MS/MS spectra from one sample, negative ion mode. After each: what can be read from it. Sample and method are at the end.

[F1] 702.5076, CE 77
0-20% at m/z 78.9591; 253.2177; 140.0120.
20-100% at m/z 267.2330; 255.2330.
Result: Fragments: 267.2330 C17H31O2-, 255.2330 C16H31O2-. PE 16:0_17:1, C38H74NO8P, [M-H]-; phosphatidylethanolamine by its class-specific fragments. Retention 112 s.

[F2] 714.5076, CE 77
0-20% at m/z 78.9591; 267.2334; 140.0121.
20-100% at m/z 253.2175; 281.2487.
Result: Main product ions: 281.2487 C18H33O2-, 267.2334 C17H31O2-, 253.2175 C16H29O2-, 140.0121 C2H7NO4P-, 78.9591 O3P-. PE 16:1_18:1, C39H74NO8P, [M-H]-; phosphatidylethanolamine by its class-specific fragments. Retention 112 s.

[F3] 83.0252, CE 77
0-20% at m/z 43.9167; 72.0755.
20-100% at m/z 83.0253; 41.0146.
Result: Composition C3H3N2O-; not identified further. (p = 1.00). Retention 113 s.

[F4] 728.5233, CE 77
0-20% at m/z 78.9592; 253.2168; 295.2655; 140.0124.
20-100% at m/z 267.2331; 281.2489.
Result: Main product ions: 281.2489 C18H33O2-, 267.2331 C17H31O2-, 78.9592 O3P-. Head-group and chain ions give phosphatidylethanolamine: PE 17:1_18:1, C40H76NO8P, [M-H]-. Retention 114 s.

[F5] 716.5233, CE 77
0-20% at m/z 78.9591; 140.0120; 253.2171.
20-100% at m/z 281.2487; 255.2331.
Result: Fragment formulas: 281.2487 C18H33O2-, 255.2331 C16H31O2-, 78.9591 O3P-. Head-group and chain ions give phosphatidylethanolamine: PE 16:0_18:1, C39H76NO8P, [M-H]-. Retention 114 s.

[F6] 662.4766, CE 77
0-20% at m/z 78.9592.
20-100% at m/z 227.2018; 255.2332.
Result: Fragments: 255.2332 C16H31O2-, 227.2018 C14H27O2-, 78.9592 O3P-. [M-H]- of PE 14:0_16:0, C35H70NO8P (rule-based lipid annotation). Retention 114 s.

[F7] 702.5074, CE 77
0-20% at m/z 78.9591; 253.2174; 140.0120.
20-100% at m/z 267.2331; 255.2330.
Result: Fragments: 267.2331 C17H31O2-, 255.2330 C16H31O2-, 253.2174 C16H29O2-, 78.9591 O3P-. phosphatidylethanolamine; PE 16:0_17:1; C38H74NO8P; [M-H]-. Retention 115 s.

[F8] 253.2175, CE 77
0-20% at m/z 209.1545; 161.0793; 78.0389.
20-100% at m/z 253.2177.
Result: Composition C16H29O2-; not identified further. Possibly formed in the source. (p = 1.00). Retention 115 s.

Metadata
Source: Escherichia coli
Acquired on: Thermo Orbitrap Exploris 240
This injection: time: 2 h; material: bacterial cell pellet; treatment: untreated growth control; strain: clinical isolate; sample source: E coli bacteria medium supernatant; timepoint: 2h
Data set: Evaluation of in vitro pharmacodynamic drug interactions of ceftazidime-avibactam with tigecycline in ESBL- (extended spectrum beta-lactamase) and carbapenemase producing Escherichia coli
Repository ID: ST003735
